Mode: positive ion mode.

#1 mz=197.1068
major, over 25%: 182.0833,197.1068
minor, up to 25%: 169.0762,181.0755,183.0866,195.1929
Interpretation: Likely formula C13H12N2 ([M+H]+, ion C13H13N2+). Retention 5.3 min.
Ranked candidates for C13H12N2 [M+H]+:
- Ethylbeta-carboline, CCc1nccc2c1[nH]c1ccccc12, p=0.13
- not listed, p=0.87
Annotated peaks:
- 169.0762 C11H9N2+
- 181.0755 C12H9N2+
- 182.0833 C12H10N2+•
- 197.1068 C13H13N2+ (precursor)

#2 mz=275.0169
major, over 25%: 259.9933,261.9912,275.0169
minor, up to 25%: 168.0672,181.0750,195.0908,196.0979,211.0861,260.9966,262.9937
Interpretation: Likely formula C13H11BrN2 ([M+H]+, ion C13H12BrN2+). Retention 5.8 min.
Ranked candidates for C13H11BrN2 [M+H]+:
- 7-bromo-1-ethyl-9H-pyrido[3,4-b]indole, CCc1nccc2c1[nH]c1cc(Br)ccc12, p=0.20
- CCc1nccc2c1[nH]c1ccc(Br)cc12, p=0.15
- not listed, p=0.65
Annotated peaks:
- 181.0750 C12H9N2+
- 195.0908 C13H11N2+
- 259.9933 C12H9BrN2+•
- 275.0169 C13H12BrN2+ (precursor)

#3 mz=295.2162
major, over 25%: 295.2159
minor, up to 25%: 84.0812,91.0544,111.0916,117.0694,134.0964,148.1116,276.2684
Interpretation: Ion formula C20H27N2+; adduct and structure open. Retention 6.6 min.
Annotated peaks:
- 84.0812 C5H10N+
- 91.0544 C7H7+
- 111.0916 C6H11N2+
- 117.0694 C9H9+
- 134.0964 C9H12N+
- 148.1116 C10H14N+
- 295.2159 C20H27N2+ (precursor)

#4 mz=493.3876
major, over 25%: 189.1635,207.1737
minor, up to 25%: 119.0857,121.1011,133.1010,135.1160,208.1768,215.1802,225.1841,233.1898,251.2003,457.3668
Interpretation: Likely formula C30H52O5 ([M+H]+, ion C30H53O5+). Retention 6.7 min.
Ranked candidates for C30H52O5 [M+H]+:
- CC1(O)CCC2C1CC1OC1(C)C(CCC1C(C)(O)CCC3OC(C)(C)C(O)CCC31C)C2(C)C, p=0.05
- 28-hydroxysipholenol A, CC1(O)CCC2C1CC=C(CO)C(CCC1C(C)(O)CCC3OC(C)(C)C(O)CCC31C)C2(C)C, p=0.05
- CC1=CCC2C(C1CC(O)C1C(C)(O)CCC3OC(C)(C)C(O)CCC31C)C(C)(C)CCC2(C)O (in silico), p=0.03
- not listed, p=0.87
Annotated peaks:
- 119.0857 C9H11+
- 121.1011 C9H13+
- 133.1010 C10H13+
- 135.1160 C10H15+
- 189.1635 C14H21+
- 207.1737 C14H23O+
- 215.1802 C16H23+
- 225.1841 C14H25O2+
- 233.1898 C16H25O+
- 251.2003 C16H27O2+
- 457.3668 C30H49O3+

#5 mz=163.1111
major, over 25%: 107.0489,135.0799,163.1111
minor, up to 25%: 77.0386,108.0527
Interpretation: Ion formula C11H15O+; adduct and structure open. Retention 7.0 min.
Ranked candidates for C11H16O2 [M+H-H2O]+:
- 1-(4-ethoxyphenyl)propan-1-ol, CCOc1ccc(C(O)CC)cc1, p=0.18
- not listed, p=0.82
Annotated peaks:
- 77.0386 C6H5+
- 107.0489 C7H7O+
- 135.0799 C9H11O+
- 163.1111 C11H15O+ (precursor)

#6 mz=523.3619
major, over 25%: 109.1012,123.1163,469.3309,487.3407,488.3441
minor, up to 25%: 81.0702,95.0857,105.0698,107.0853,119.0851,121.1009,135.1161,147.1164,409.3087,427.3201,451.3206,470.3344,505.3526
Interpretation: Ion formula C30H51O7+; adduct and structure open. Retention 7.3 min.
Annotated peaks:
- 81.0702 C6H9+
- 95.0857 C7H11+
- 105.0698 C8H9+
- 107.0853 C8H11+
- 109.1012 C8H13+
- 119.0851 C9H11+
- 121.1009 C9H13+
- 123.1163 C9H15+
- 135.1161 C10H15+
- 147.1164 C11H15+
- 409.3087 C28H41O2+
- 427.3201 C28H43O3+
- 451.3206 C30H43O3+
- 469.3309 C30H45O4+
- 487.3407 C30H47O5+
- 505.3526 C30H49O6+

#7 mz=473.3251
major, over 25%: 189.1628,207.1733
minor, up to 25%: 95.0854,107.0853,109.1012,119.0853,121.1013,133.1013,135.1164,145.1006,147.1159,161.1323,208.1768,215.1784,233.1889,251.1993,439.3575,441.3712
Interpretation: Tentative composition C29H45O5+. Retention 7.8 min.
Annotated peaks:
- 95.0854 C7H11+
- 107.0853 C8H11+
- 109.1012 C8H13+
- 119.0853 C9H11+
- 121.1013 C9H13+
- 133.1013 C10H13+
- 135.1164 C10H15+
- 145.1006 C11H13+
- 147.1159 C11H15+
- 161.1323 C12H17+
- 189.1628 C14H21+
- 207.1733 C14H23O+
- 215.1784 C16H23+
- 233.1889 C16H25O+
- 251.1993 C16H27O2+

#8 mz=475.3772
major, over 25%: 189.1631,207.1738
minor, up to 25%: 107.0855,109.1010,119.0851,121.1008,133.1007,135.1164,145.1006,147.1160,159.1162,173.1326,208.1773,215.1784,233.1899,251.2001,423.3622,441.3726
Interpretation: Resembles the [M+H-H2O]+ spectrum of Protopanaxatriol (CC(C)=CCCC(C)(O)C1CCC2(C)C1C(O)CC1C3(C)CCC(O)C(C)(C)C3C(O)CC12C, m/z 459.3833); the precursor differs by +O. That gives C30H51O4+. Treat the relationship as a lead only. Retention 7.8 min.
Annotated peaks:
- 107.0855 C8H11+
- 109.1010 C8H13+
- 119.0851 C9H11+
- 121.1008 C9H13+
- 133.1007 C10H13+
- 135.1164 C10H15+
- 145.1006 C11H13+
- 147.1160 C11H15+
- 159.1162 C12H15+
- 173.1326 C13H17+
- 189.1631 C14H21+
- 207.1738 C14H23O+
- 215.1784 C16H23+
- 233.1899 C16H25O+

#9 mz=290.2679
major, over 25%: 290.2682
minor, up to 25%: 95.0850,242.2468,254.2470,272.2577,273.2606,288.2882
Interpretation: Likely formula C16H35NO3 ([M+H]+, ion C16H36NO3+). Retention 8.1 min.
Annotated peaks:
- 95.0850 C7H11+
- 242.2468 C15H32NO+
- 254.2470 C16H32NO+
- 272.2577 C16H34NO2+
- 290.2682 C16H36NO3+ (precursor)

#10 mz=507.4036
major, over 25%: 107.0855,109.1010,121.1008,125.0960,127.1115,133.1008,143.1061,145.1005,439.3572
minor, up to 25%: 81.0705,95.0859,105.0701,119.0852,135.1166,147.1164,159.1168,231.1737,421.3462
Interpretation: Likely formula C31H54O5 ([M+H]+, ion C31H55O5+). Retention 8.2 min.
Annotated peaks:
- 81.0705 C6H9+
- 95.0859 C7H11+
- 105.0701 C8H9+
- 107.0855 C8H11+
- 109.1010 C8H13+
- 119.0852 C9H11+
- 121.1008 C9H13+
- 125.0960 C8H13O+
- 127.1115 C8H15O+
- 133.1008 C10H13+
- 135.1166 C10H15+
- 143.1061 C8H15O2+
- 145.1005 C11H13+
- 147.1164 C11H15+
- 159.1168 C12H15+
- 231.1737 C16H23O+
- 421.3462 C30H45O+
- 439.3572 C30H47O2+

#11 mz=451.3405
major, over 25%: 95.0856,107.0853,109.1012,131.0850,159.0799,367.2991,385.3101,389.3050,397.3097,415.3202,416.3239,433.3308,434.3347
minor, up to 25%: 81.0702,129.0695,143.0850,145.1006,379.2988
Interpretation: Ion formula C27H47O5+; adduct and structure open. Retention 8.3 min.
Annotated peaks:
- 81.0702 C6H9+
- 95.0856 C7H11+
- 107.0853 C8H11+
- 109.1012 C8H13+
- 129.0695 C10H9+
- 131.0850 C10H11+
- 143.0850 C11H11+
- 145.1006 C11H13+
- 159.0799 C11H11O+
- 367.2991 C26H39O+
- 379.2988 C27H39O+
- 385.3101 C26H41O2+
- 389.3050 C25H41O3+
- 397.3097 C27H41O2+
- 415.3202 C27H43O3+
- 433.3308 C27H45O4+

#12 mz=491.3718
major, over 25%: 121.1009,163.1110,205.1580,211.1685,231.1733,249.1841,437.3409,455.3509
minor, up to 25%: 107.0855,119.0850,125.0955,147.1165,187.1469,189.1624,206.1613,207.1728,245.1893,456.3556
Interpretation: Ion formula C30H51O5+; adduct and structure open. Retention 8.4 min.
Annotated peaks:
- 107.0855 C8H11+
- 119.0850 C9H11+
- 121.1009 C9H13+
- 125.0955 C8H13O+
- 147.1165 C11H15+
- 163.1110 C11H15O+
- 205.1580 C14H21O+
- 211.1685 C13H23O2+
- 231.1733 C16H23O+
- 245.1893 C17H25O+
- 249.1841 C16H25O2+
- 437.3409 C30H45O2+
- 455.3509 C30H47O3+

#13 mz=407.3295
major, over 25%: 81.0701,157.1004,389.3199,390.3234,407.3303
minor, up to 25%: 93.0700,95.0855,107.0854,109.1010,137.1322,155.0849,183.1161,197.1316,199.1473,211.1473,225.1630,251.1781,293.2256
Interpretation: Tentative composition C29H43O+. Retention 8.5 min.
Annotated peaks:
- 81.0701 C6H9+
- 93.0700 C7H9+
- 95.0855 C7H11+
- 107.0854 C8H11+
- 109.1010 C8H13+
- 137.1322 C10H17+
- 155.0849 C12H11+
- 157.1004 C12H13+
- 183.1161 C14H15+
- 197.1316 C15H17+
- 199.1473 C15H19+
- 211.1473 C16H19+
- 225.1630 C17H21+
- 251.1781 C19H23+
- 293.2256 C22H29+
- 389.3199 C29H41+
- 407.3303 C29H43O+ (precursor)

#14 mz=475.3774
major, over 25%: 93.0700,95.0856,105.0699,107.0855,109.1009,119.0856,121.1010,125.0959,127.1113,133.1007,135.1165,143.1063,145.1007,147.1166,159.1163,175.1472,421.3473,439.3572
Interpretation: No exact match. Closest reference: Panaxatriol, CC1(C)CCCC(C)(C2CCC3(C)C2C(O)CC2C4(C)CCC(O)C(C)(C)C4C(O)CC23C)O1 ([M+H-H2O]+ 459.3833), shifted by +15.9949 (+O). That gives C30H51O4+. The link is tentative. Retention 8.6 min.
Annotated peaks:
- 93.0700 C7H9+
- 95.0856 C7H11+
- 105.0699 C8H9+
- 107.0855 C8H11+
- 109.1009 C8H13+
- 119.0856 C9H11+
- 121.1010 C9H13+
- 125.0959 C8H13O+
- 127.1113 C8H15O+
- 133.1007 C10H13+
- 135.1165 C10H15+
- 143.1063 C8H15O2+
- 145.1007 C11H13+
- 147.1166 C11H15+
- 159.1163 C12H15+
- 175.1472 C13H19+
- 421.3473 C30H45O+
- 439.3572 C30H47O2+

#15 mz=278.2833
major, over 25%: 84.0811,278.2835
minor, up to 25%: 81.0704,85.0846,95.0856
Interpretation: Ion formula C19H36N+; adduct and structure open. Retention 8.6 min.
Annotated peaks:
- 81.0704 C6H9+
- 84.0811 C5H10N+
- 95.0856 C7H11+
- 278.2835 C19H36N+ (precursor)

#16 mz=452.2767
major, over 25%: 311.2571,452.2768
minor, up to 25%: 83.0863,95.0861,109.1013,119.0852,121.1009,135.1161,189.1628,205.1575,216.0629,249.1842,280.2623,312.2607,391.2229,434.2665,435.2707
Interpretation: lysophosphatidylethanolamine; LPE 16:1; C21H42NO7P; [M+H]+. Retention 8.9 min.
Annotated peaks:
- 83.0863 C6H11+
- 95.0861 C7H11+
- 109.1013 C8H13+
- 119.0852 C9H11+
- 121.1009 C9H13+
- 135.1161 C10H15+
- 189.1628 C14H21+
- 205.1575 C14H21O+
- 216.0629 C5H15NO6P+
- 280.2623 C18H34NO+
- 311.2571 C19H35O3+
- 391.2229 C19H36O6P+
- 434.2665 C21H41NO6P+
- 452.2768 C21H43NO7P+ (precursor)

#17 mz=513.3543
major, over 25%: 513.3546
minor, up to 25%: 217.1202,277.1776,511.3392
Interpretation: Ion formula C30H50NaO5+; adduct and structure open. Retention 9.0 min.
Annotated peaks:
- 217.1202 C12H18NaO2+
- 277.1776 C15H26NaO3+
- 513.3546 C30H50NaO5+ (precursor)

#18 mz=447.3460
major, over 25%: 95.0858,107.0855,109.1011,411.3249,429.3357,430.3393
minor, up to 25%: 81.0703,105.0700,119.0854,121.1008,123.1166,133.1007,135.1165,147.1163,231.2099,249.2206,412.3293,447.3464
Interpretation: Ion formula C28H47O4+; adduct and structure open. Retention 9.1 min.
Annotated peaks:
- 81.0703 C6H9+
- 95.0858 C7H11+
- 105.0700 C8H9+
- 107.0855 C8H11+
- 109.1011 C8H13+
- 119.0854 C9H11+
- 121.1008 C9H13+
- 123.1166 C9H15+
- 133.1007 C10H13+
- 135.1165 C10H15+
- 147.1163 C11H15+
- 231.2099 C17H27+
- 249.2206 C17H29O+
- 411.3249 C28H43O2+
- 429.3357 C28H45O3+
- 447.3464 C28H47O4+ (precursor)

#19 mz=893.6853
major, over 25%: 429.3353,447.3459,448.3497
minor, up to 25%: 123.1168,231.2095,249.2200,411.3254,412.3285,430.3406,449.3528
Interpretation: Ion formula C56H93O8+; adduct and structure open. Class: Steroids and steroid derivatives. Retention 9.1 min.
Annotated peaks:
- 123.1168 C9H15+
- 231.2095 C17H27+
- 249.2200 C17H29O+
- 411.3254 C28H43O2+
- 429.3353 C28H45O3+
- 447.3459 C28H47O4+

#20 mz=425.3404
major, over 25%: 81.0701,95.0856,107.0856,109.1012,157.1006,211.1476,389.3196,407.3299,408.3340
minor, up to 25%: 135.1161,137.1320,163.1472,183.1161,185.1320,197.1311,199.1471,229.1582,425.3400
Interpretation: Ion formula C29H45O2+; adduct and structure open. Class: Steroids and steroid derivatives. Retention 9.1 min.
Annotated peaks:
- 81.0701 C6H9+
- 95.0856 C7H11+
- 107.0856 C8H11+
- 109.1012 C8H13+
- 135.1161 C10H15+
- 137.1320 C10H17+
- 157.1006 C12H13+
- 163.1472 C12H19+
- 183.1161 C14H15+
- 185.1320 C14H17+
- 199.1471 C15H19+
- 211.1476 C16H19+
- 229.1582 C16H21O+
- 389.3196 C29H41+
- 407.3299 C29H43O+
- 425.3400 C29H45O2+ (precursor)

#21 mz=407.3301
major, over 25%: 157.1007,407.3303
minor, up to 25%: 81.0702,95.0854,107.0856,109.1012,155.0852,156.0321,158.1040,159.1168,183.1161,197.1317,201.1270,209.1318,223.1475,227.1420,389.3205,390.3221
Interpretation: Tentative composition C29H43O+. Retention 9.2 min.
Annotated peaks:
- 81.0702 C6H9+
- 95.0854 C7H11+
- 107.0856 C8H11+
- 109.1012 C8H13+
- 155.0852 C12H11+
- 157.1007 C12H13+
- 159.1168 C12H15+
- 183.1161 C14H15+
- 197.1317 C15H17+
- 201.1270 C14H17O+
- 209.1318 C16H17+
- 223.1475 C17H19+
- 227.1420 C16H19O+
- 389.3205 C29H41+
- 407.3303 C29H43O+ (precursor)

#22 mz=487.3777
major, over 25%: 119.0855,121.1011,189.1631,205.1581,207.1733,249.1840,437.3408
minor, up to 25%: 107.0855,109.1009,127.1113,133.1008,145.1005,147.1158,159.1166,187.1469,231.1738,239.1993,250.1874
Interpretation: Ion formula C31H51O4+; adduct and structure open. Retention 9.2 min.
Annotated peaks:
- 107.0855 C8H11+
- 109.1009 C8H13+
- 119.0855 C9H11+
- 121.1011 C9H13+
- 127.1113 C8H15O+
- 133.1008 C10H13+
- 145.1005 C11H13+
- 147.1158 C11H15+
- 159.1166 C12H15+
- 189.1631 C14H21+
- 205.1581 C14H21O+
- 207.1733 C14H23O+
- 231.1738 C16H23O+
- 239.1993 C15H27O2+
- 249.1840 C16H25O2+
- 437.3408 C30H45O2+

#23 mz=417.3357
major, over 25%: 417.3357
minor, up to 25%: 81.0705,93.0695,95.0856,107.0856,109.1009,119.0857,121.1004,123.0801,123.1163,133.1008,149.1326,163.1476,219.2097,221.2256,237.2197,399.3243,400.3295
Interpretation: Ion formula C27H45O3+; adduct and structure open. Retention 9.4 min.
Annotated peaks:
- 81.0705 C6H9+
- 93.0695 C7H9+
- 95.0856 C7H11+
- 107.0856 C8H11+
- 109.1009 C8H13+
- 119.0857 C9H11+
- 121.1004 C9H13+
- 123.0801 C8H11O+
- 123.1163 C9H15+
- 133.1008 C10H13+
- 149.1326 C11H17+
- 163.1476 C12H19+
- 219.2097 C16H27+
- 221.2256 C16H29+
- 399.3243 C27H43O2+
- 417.3357 C27H45O3+ (precursor)

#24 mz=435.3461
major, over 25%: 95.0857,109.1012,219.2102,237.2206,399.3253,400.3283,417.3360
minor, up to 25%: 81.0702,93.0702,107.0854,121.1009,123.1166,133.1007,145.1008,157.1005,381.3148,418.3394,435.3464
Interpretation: Ion formula C27H47O4+; adduct and structure open. Retention 9.4 min.
Annotated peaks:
- 81.0702 C6H9+
- 93.0702 C7H9+
- 95.0857 C7H11+
- 107.0854 C8H11+
- 109.1012 C8H13+
- 121.1009 C9H13+
- 123.1166 C9H15+
- 133.1007 C10H13+
- 145.1008 C11H13+
- 157.1005 C12H13+
- 219.2102 C16H27+
- 237.2206 C16H29O+
- 381.3148 C27H41O+
- 399.3253 C27H43O2+
- 417.3360 C27H45O3+
- 435.3464 C27H47O4+ (precursor)

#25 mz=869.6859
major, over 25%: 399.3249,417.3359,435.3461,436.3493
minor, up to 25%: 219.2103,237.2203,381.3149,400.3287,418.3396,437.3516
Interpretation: Ion formula C54H93O8+; adduct and structure open. Retention 9.4 min.
Annotated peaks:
- 219.2103 C16H27+
- 237.2203 C16H29O+
- 381.3149 C27H41O+
- 399.3249 C27H43O2+
- 417.3359 C27H45O3+
- 435.3461 C27H47O4+

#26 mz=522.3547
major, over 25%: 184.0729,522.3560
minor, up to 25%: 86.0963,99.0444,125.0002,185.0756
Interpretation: Ion formula C26H53NO7P+; adduct and structure open. Class: Glycerophospholipids. Retention 10.0 min.
Annotated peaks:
- 86.0963 C5H12N+
- 99.0444 C5H7O2+
- 125.0002 C2H6O4P+
- 184.0729 C5H15NO4P+
- 522.3560 C26H53NO7P+ (precursor)

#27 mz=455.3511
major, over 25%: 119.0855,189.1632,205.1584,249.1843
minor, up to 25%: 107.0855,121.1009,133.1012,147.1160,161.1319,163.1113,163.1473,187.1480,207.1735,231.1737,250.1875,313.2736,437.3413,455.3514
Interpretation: Ion formula C30H47O3+; adduct and structure open. Retention 10.0 min.
Annotated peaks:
- 107.0855 C8H11+
- 119.0855 C9H11+
- 121.1009 C9H13+
- 133.1012 C10H13+
- 147.1160 C11H15+
- 161.1319 C12H17+
- 163.1113 C11H15O+
- 163.1473 C12H19+
- 187.1480 C14H19+
- 189.1632 C14H21+
- 205.1584 C14H21O+
- 207.1735 C14H23O+
- 231.1737 C16H23O+
- 249.1843 C16H25O2+
- 313.2736 C19H37O3+
- 437.3413 C30H45O2+
- 455.3514 C30H47O3+ (precursor)

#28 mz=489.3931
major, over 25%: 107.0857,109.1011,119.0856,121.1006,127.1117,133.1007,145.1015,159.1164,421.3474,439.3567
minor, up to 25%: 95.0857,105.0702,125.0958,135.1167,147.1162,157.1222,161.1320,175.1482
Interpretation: Tentative composition C31H53O4+. Retention 10.0 min.
Annotated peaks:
- 95.0857 C7H11+
- 105.0702 C8H9+
- 107.0857 C8H11+
- 109.1011 C8H13+
- 119.0856 C9H11+
- 121.1006 C9H13+
- 125.0958 C8H13O+
- 127.1117 C8H15O+
- 133.1007 C10H13+
- 135.1167 C10H15+
- 145.1015 C11H13+
- 147.1162 C11H15+
- 157.1222 C9H17O2+
- 159.1164 C12H15+
- 161.1320 C12H17+
- 175.1482 C13H19+
- 421.3474 C30H45O+
- 439.3567 C30H47O2+

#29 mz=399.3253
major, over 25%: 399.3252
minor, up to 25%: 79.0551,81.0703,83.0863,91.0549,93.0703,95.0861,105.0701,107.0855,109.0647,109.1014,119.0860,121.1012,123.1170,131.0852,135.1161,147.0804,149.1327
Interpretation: Ion formula C27H43O2+; adduct and structure open. Retention 10.7 min.
Annotated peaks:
- 79.0551 C6H7+
- 81.0703 C6H9+
- 83.0863 C6H11+
- 91.0549 C7H7+
- 93.0703 C7H9+
- 95.0861 C7H11+
- 105.0701 C8H9+
- 107.0855 C8H11+
- 109.0647 C7H9O+
- 109.1014 C8H13+
- 119.0860 C9H11+
- 121.1012 C9H13+
- 123.1170 C9H15+
- 131.0852 C10H11+
- 135.1161 C10H15+
- 147.0804 C10H11O+
- 149.1327 C11H17+
- 399.3252 C27H43O2+ (precursor)

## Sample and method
Source: Lamellodysidea (sponge)
Method: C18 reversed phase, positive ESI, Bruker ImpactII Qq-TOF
Material: frozen sponge tissue
Extract: dichloromethane-methanol (1:1)
Setting: Solomon Islands
Title: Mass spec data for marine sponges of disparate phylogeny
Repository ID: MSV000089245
